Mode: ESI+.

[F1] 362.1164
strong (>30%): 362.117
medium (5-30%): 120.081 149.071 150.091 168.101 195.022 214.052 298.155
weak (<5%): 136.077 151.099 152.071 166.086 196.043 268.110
Best structure, with high confidence: Omeprazole sulfone, COc1ccc2nc(S(=O)(=O)Cc3ncc(C)c(OC)c3C)[nH]c2c1 (C17H19N3O4S, [M+H]+). Elutes at 24 s.
Chance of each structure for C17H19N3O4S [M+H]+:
- Omeprazole sulfone, COc1ccc2nc(S(=O)(=O)Cc3ncc(C)c(OC)c3C)[nH]c2c1: 0.93
- other: 0.07
Fragment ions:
- m/z 362.117 C17H20N3O4S+ (precursor)
- m/z 298.155 C17H20N3O2+ loss of O2S
- m/z 214.052 C9H12NO3S+
- m/z 196.043 C9H10NO2S+
- m/z 168.101 C9H14NO2+
- m/z 166.086 C9H12NO2+
- m/z 152.071 C8H10NO2+
- m/z 151.099 C9H13NO+•
- m/z 150.091 C9H12NO+
- m/z 149.071 C8H9N2O+
- m/z 136.077 C8H10NO+
- m/z 120.081 C8H10N+

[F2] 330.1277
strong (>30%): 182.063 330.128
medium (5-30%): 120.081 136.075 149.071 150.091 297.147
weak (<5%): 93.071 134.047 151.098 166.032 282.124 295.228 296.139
Neutral formula C17H19N3O2S ([M+H]+); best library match Ufiprazole, SMILES COc1ccc2[nH]c(SCc3ncc(C)c(OC)c3C)nc2c1. Belongs to Benzimidazoles. Elutes at 27 s.
Fragment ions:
- m/z 330.128 C17H20N3O2S+ (precursor)
- m/z 297.147 C17H19N3O2+•
- m/z 296.139 C17H18N3O2+ loss of H2S
- m/z 282.124 C16H16N3O2+ loss of CH4S
- m/z 182.063 C9H12NOS+
- m/z 166.032 C8H8NOS+
- m/z 150.091 C9H12NO+
- m/z 149.071 C8H9N2O+
- m/z 136.075 C8H10NO+
- m/z 120.081 C8H10N+
- m/z 93.071 C7H9+

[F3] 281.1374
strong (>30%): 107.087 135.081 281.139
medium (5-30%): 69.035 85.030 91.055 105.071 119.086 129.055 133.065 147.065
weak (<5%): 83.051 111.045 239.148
The ion is C15H21O5+. Elutes at 28 s.
Fragment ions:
- m/z 281.139 C15H21O5+ (precursor)
- m/z 147.065 C6H11O4+
- m/z 135.081 C9H11O+
- m/z 133.065 C9H9O+
- m/z 129.055 C6H9O3+
- m/z 119.086 C9H11+
- m/z 91.055 C7H7+

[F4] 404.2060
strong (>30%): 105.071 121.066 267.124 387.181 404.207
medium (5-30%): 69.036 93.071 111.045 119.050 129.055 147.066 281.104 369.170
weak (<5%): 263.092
C22H30NO6+; most likely C22H26O6 as [M+NH4]+. No structure assigned. Elutes at 28 s.
Chance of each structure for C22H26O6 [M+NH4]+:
- Cc1ccc(C2OC3COC(c4ccc(C)cc4)OC3C(C(O)CO)O2)cc1: 0.47
- Cc1cccc(C2OC3COC(c4cccc(C)c4)OC3C(C(O)CO)O2)c1: 0.06
- Cc1ccccc1C1OC2COC(c3ccccc3C)OC2C(C(O)CO)O1: 0.05
- Cc1ccc(C2OCC(C3OC(c4ccc(C)cc4)OC3C(O)CO)O2)cc1: 0.04
- other: 0.38
Fragment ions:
- m/z 404.207 C22H30NO6+ (precursor)
- m/z 387.181 C22H27O6+ loss of NH3
- m/z 369.170 C22H25O5+ loss of H2O + NH3
- m/z 267.124 C14H19O5+
- m/z 147.066 C6H11O4+
- m/z 129.055 C6H9O3+
- m/z 121.066 C8H9O+
- m/z 119.050 C8H7O+
- m/z 111.045 C6H7O2+

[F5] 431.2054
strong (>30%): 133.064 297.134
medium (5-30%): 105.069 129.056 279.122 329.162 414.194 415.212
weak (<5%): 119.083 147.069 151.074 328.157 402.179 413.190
C24H31O7+; most likely C24H30O7 as [M+H]+. No structure assigned. Elutes at 32 s.
Fragment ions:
- m/z 297.134 C15H21O6+
- m/z 279.122 C15H19O5+
- m/z 151.074 C9H11O2+
- m/z 133.064 C9H9O+
- m/z 105.069 C8H9+

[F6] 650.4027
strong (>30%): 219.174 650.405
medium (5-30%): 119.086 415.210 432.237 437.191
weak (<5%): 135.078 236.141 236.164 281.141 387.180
No confident match or formula. Elutes at 34 s.

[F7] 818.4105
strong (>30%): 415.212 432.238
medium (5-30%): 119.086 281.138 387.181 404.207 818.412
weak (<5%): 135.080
Unassigned. Elutes at 34 s.

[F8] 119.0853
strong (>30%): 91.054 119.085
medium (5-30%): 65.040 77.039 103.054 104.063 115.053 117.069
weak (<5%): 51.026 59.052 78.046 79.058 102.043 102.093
The ion is C9H11+. Elutes at 36 s.
Fragment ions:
- m/z 119.085 C9H11+ (precursor)
- m/z 104.063 C8H8+•
- m/z 103.054 C8H7+ loss of CH4
- m/z 91.054 C7H7+ loss of C2H4
- m/z 78.046 C6H6+•
- m/z 77.039 C6H5+ loss of C3H6

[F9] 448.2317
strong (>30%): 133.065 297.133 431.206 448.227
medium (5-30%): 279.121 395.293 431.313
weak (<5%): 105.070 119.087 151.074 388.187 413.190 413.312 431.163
C24H34NO7+; most likely C24H30O7 as [M+NH4]+. No structure assigned. Elutes at 42 s.
Fragment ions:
- m/z 431.206 C24H31O7+ loss of NH3
- m/z 297.133 C15H21O6+
- m/z 279.121 C15H19O5+
- m/z 133.065 C9H9O+

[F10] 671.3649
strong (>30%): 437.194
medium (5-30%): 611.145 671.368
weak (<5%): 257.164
No confident match or formula. Elutes at 43 s.

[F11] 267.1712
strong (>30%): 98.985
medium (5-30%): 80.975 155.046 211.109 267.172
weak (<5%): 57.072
Best structure, with high confidence: Tributyl phosphate, CCCCOP(=O)(OCCCC)OCCCC (C12H27O4P, [M+H]+). Class: Organic phosphoric acids and derivatives. Elutes at 61 s.
Chance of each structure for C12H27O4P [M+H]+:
- Tributyl phosphate, CCCCOP(=O)(OCCCC)OCCCC: 0.92
- other: 0.08
Fragment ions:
- m/z 267.172 C12H28O4P+ (precursor)
- m/z 211.109 C8H20O4P+ loss of C4H8
- m/z 155.046 C4H12O4P+
- m/z 98.985 H4O4P+

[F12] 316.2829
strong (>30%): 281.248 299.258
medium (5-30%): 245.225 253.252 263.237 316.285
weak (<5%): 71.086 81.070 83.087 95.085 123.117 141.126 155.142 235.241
C18H38NO3+; most likely C18H34O3 as [M+NH4]+. No structure assigned. Class: Fatty Acyls. Elutes at 65 s.
Chance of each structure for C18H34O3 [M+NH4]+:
- 10-Oxooctadecanoic acid, CCCCCCCCC(=O)CCCCCCCCC(=O)O: 0.19
- FA 18:1+1O, CCCCCCCCC1OC1CCCCCCCC(=O)O: 0.13
- 9-Oxooctadecanoic acid, CCCCCCCCCC(=O)CCCCCCCC(=O)O: 0.10
- 8-oxo-octadecanoic acid, CCCCCCCCCCC(=O)CCCCCCC(=O)O: 0.03
- 12-Oxooctadecanoic acid, CCCCCCC(=O)CCCCCCCCCCC(=O)O: 0.03
- other: 0.52
Fragment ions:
- m/z 316.285 C18H38NO3+ (precursor)
- m/z 299.258 C18H35O3+ loss of NH3
- m/z 281.248 C18H33O2+ loss of H2O + NH3
- m/z 263.237 C18H31O+ loss of 2 H2O + NH3
- m/z 253.252 C17H33O+ loss of CH5NO2
- m/z 245.225 C18H29+ loss of H9NO3
- m/z 95.085 C7H11+

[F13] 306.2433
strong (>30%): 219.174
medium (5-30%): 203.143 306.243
The ion is C19H32NO2+. Class: Benzene and substituted derivatives. Elutes at 69 s.
Fragment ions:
- m/z 306.243 C19H32NO2+ (precursor)
- m/z 219.174 C15H23O+ loss of C4H9NO
- m/z 203.143 C14H19O+

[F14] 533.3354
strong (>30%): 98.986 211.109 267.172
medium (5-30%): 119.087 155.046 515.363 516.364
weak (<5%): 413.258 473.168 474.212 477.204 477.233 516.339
The ion is C24H55O8P2+. Class: Organic phosphoric acids and derivatives. Elutes at 71 s.
Fragment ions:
- m/z 267.172 C12H28O4P+
- m/z 211.109 C8H20O4P+
- m/z 155.046 C4H12O4P+

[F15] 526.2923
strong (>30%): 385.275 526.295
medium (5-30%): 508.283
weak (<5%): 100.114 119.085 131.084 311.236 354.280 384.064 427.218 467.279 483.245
lysophosphatidylethanolamine; LPE 22:6; C27H44NO7P; [M+H]+. Elutes at 73 s.
Fragment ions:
- m/z 526.295 C27H45NO7P+ (precursor)
- m/z 508.283 C27H43NO6P+ loss of H2O
- m/z 385.275 C25H37O3+
- m/z 354.280 C24H36NO+

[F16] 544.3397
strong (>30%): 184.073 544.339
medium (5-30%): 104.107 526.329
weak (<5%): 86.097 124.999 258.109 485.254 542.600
[M+H]+ of LPC 20:4, C28H50NO7P (rule-based lipid annotation). Elutes at 73 s.
Fragment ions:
- m/z 544.339 C28H51NO7P+ (precursor)
- m/z 526.329 C28H49NO6P+ loss of H2O
- m/z 184.073 C5H15NO4P+
- m/z 124.999 C2H6O4P+
- m/z 104.107 C5H14NO+

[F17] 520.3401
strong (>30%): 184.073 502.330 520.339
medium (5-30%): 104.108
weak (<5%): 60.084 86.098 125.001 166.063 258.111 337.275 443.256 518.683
Fragments are those of a lysophosphatidylcholine. Mass fits LPC 18:2, C26H50NO7P, as [M+H]+. Elutes at 83 s.
Fragment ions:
- m/z 520.339 C26H51NO7P+ (precursor)
- m/z 502.330 C26H49NO6P+ loss of H2O
- m/z 443.256 C23H40O6P+ loss of C3H11NO
- m/z 337.275 C21H37O3+
- m/z 184.073 C5H15NO4P+
- m/z 125.001 C2H6O4P+

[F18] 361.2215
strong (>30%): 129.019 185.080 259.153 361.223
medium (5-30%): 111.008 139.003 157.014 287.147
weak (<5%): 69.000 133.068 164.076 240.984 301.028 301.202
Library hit: Tributyl citrate; C18H32O7; [M+H]+; CCCCOC(=O)CC(O)(CC(=O)OCCCC)C(=O)OCCCC. Elutes at 87 s.
Fragment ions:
- m/z 361.223 C18H33O7+ (precursor)
- m/z 259.153 C13H23O5+
- m/z 185.080 C9H13O4+
- m/z 157.014 C6H5O5+
- m/z 129.019 C5H5O4+
- m/z 111.008 C5H3O3+

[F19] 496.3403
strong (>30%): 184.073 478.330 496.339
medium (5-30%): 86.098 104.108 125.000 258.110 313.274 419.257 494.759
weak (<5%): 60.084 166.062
LPC 16:0, C24H50NO7P, [M+H]+; lysophosphatidylcholine by its class-specific fragments. Elutes at 95 s.
Fragment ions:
- m/z 496.339 C24H51NO7P+ (precursor)
- m/z 478.330 C24H49NO6P+ loss of H2O
- m/z 419.257 C21H40O6P+ loss of C3H11NO
- m/z 313.274 C19H37O3+
- m/z 258.110 C8H21NO6P+
- m/z 184.073 C5H15NO4P+
- m/z 166.062 C5H13NO3P+
- m/z 125.000 C2H6O4P+
- m/z 104.108 C5H14NO+

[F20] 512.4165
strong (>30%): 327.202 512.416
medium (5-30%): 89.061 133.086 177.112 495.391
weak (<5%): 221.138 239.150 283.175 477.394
C26H58NO8+; most likely C26H54O8 as [M+NH4]+. No structure assigned. Class: Organooxygen compounds. Elutes at 95 s.
Chance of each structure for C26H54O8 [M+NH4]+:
- Dodecylheptaglycol, CCCCCCCCCCCCOCCOCCOCCOCCOCCOCCOCCO: 0.18
- CCCCCCCCCCC(C)OCCOCCOCCOCCOCCOCCOCCO (in silico): 0.07
- CCCCCCCC(CCCC)OCCOCCOCCOCCOCCOCCOCCO: 0.06
- other: 0.69
Fragment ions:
- m/z 512.416 C26H58NO8+ (precursor)
- m/z 495.391 C26H55O8+ loss of NH3
- m/z 327.202 C14H31O8+
- m/z 283.175 C12H27O7+
- m/z 177.112 C8H17O4+
- m/z 133.086 C6H13O3+

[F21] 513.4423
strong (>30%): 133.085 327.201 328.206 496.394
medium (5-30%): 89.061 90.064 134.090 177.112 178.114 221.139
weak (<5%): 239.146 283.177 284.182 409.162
No annotation. Elutes at 95 s.

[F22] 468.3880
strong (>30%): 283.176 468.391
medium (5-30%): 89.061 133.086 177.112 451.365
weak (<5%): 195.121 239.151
C24H54NO7+; most likely C24H50O7 as [M+NH4]+. No structure assigned. Class: Organooxygen compounds. Elutes at 97 s.
Chance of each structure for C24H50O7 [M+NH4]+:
- Hexaethylene glycol monododecyl ether, CCCCCCCCCCCCOCCOCCOCCOCCOCCOCCO: 0.45
- CCCCCCCCCCC(C)OCCOCCOCCOCCOCCOCCO (in silico): 0.04
- CCCCCCCC(CCCC)OCCOCCOCCOCCOCCOCCO: 0.03
- other: 0.48
Fragment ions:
- m/z 468.391 C24H54NO7+ (precursor)
- m/z 451.365 C24H51O7+ loss of NH3
- m/z 283.176 C12H27O7+

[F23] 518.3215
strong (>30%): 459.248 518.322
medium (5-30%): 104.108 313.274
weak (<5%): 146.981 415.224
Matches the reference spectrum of LPC 16:0: C24H50NO7P, ion [M+Na]+. Elutes at 97 s.
Fragment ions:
- m/z 518.322 C24H50NNaO7P+ (precursor)
- m/z 459.248 C21H41NaO7P+ loss of C3H9N
- m/z 313.274 C19H37O3+
- m/z 146.981 C2H5NaO4P+
- m/z 104.108 C5H14NO+

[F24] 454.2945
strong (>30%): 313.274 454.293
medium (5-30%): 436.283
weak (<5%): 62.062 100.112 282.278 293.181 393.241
Fragments are those of a lysophosphatidylethanolamine. Mass fits LPE 16:0, C21H44NO7P, as [M+H]+. Elutes at 101 s.
Fragment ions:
- m/z 454.293 C21H45NO7P+ (precursor)
- m/z 436.283 C21H43NO6P+ loss of H2O
- m/z 393.241 C19H38O6P+ loss of C2H7NO
- m/z 313.274 C19H37O3+
- m/z 282.278 C18H36NO+
- m/z 100.112 C6H14N+

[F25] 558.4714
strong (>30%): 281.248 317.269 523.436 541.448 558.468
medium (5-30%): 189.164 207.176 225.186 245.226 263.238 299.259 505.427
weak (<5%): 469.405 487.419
Best ion formula, uncertain: C32H64NO6+. Elutes at 104 s.
Fragment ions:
- m/z 558.468 C32H64NO6+ (precursor)
- m/z 541.448 C32H61O6+ loss of NH3
- m/z 523.436 C32H59O5+ loss of H2O + NH3
- m/z 505.427 C32H57O4+ loss of 2 H2O + NH3
- m/z 317.269 C18H37O4+
- m/z 299.259 C18H35O3+
- m/z 281.248 C18H33O2+
- m/z 263.238 C18H31O+
- m/z 245.226 C18H29+
- m/z 225.186 C14H25O2+
- m/z 207.176 C14H23O+
- m/z 189.164 C14H21+

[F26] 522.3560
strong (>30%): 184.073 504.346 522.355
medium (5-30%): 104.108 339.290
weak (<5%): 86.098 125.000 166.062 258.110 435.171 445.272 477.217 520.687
Lipid: LPC 18:1 (C26H52NO7P, [M+H]+). Elutes at 106 s.
Fragment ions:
- m/z 522.355 C26H53NO7P+ (precursor)
- m/z 504.346 C26H51NO6P+ loss of H2O
- m/z 445.272 C23H42O6P+ loss of C3H11NO
- m/z 339.290 C21H39O3+
- m/z 258.110 C8H21NO6P+
- m/z 184.073 C5H15NO4P+
- m/z 125.000 C2H6O4P+
- m/z 104.108 C5H14NO+

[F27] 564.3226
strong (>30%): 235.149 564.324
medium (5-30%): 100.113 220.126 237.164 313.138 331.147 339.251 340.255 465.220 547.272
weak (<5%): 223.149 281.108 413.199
No annotation. Elutes at 109 s.

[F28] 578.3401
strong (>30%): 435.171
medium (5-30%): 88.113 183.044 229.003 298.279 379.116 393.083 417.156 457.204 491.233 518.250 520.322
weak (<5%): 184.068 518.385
Unknown. Elutes at 111 s.

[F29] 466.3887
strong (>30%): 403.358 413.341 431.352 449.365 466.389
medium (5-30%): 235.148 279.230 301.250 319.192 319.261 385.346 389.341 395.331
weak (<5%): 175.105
The ion is C28H52NO4+. Elutes at 116 s.
Fragment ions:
- m/z 466.389 C28H52NO4+ (precursor)
- m/z 449.365 C28H49O4+ loss of NH3
- m/z 431.352 C28H47O3+ loss of H2O + NH3
- m/z 413.341 C28H45O2+ loss of 2 H2O + NH3
- m/z 403.358 C27H47O2+ loss of CH5NO2
- m/z 395.331 C28H43O+ loss of H9NO3
- m/z 389.341 C26H45O2+ loss of C2H7NO2
- m/z 385.346 C27H45O+ loss of CH7NO3
- m/z 279.230 C18H31O2+
- m/z 235.148 C18H19+

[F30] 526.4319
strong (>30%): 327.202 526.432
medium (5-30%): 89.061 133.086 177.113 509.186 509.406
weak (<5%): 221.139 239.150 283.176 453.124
C27H60NO8+; most likely C27H56O8 as [M+NH4]+. No structure assigned. Elutes at 117 s.
Fragment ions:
- m/z 526.432 C27H60NO8+ (precursor)
- m/z 509.406 C27H57O8+ loss of NH3
- m/z 327.202 C14H31O8+
- m/z 283.176 C12H27O7+

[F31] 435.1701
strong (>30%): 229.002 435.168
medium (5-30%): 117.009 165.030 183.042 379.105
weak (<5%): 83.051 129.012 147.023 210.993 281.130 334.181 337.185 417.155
C19H33O7P2+; most likely C19H32O7P2 as [M+H]+. No structure assigned. Class: Benzene and substituted derivatives. Elutes at 118 s.
Chance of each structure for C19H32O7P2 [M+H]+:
- CC(C)(C)c1ccc(OP2OCC(CO)(COP(O)O)CO2)c(C(C)(C)C)c1 (in silico): 0.20
- other: 0.80
Fragment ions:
- m/z 435.168 C19H33O7P2+ (precursor)
- m/z 379.105 C15H25O7P2+ loss of C4H8
- m/z 281.130 C15H22O3P+
- m/z 229.002 C5H11O6P2+

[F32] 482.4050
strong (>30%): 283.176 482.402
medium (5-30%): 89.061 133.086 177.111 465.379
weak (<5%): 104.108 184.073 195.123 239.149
C25H56NO7+; most likely C25H52O7 as [M+NH4]+. No structure assigned. Class: Organooxygen compounds. Elutes at 118 s.
Chance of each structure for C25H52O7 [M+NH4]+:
- CCCCCCCCCCCCCOCCOCCOCCOCCOCCOCCO: 0.22
- CCCCCCCCCCCC(C)OCCOCCOCCOCCOCCOCCO (in silico): 0.10
- other: 0.68
Fragment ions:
- m/z 482.402 C25H56NO7+ (precursor)
- m/z 465.379 C25H53O7+ loss of NH3
- m/z 283.176 C12H27O7+
- m/z 239.149 C10H23O6+

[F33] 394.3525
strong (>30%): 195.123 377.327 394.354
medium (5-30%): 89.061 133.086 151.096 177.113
C21H48NO5+; most likely C21H44O5 as [M+NH4]+. No structure assigned. Class: Organooxygen compounds. Elutes at 128 s.
Chance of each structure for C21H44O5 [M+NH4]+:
- 2-[2-[2-(2-tridecoxyethoxy)ethoxy]ethoxy]ethanol, CCCCCCCCCCCCCOCCOCCOCCOCCO: 0.26
- 2-[2-[2-[2-(11-methyldodecoxy)ethoxy]ethoxy]ethoxy]ethanol, CC(C)CCCCCCCCCCOCCOCCOCCOCCO: 0.03
- other: 0.71
Fragment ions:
- m/z 394.354 C21H48NO5+ (precursor)
- m/z 377.327 C21H45O5+ loss of NH3
- m/z 195.123 C8H19O5+
- m/z 151.096 C6H15O4+

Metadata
Species: Homo sapiens
Study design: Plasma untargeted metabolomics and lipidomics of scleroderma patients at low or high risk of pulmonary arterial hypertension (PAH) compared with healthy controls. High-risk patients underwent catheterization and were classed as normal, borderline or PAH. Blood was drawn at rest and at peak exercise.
Run details: method: reversed-phase LC-MS, positive mode, QTOF; treatment: rest; clinical group: scleroderma, high risk, borderline pulmonary pressures; material: plasma
Project: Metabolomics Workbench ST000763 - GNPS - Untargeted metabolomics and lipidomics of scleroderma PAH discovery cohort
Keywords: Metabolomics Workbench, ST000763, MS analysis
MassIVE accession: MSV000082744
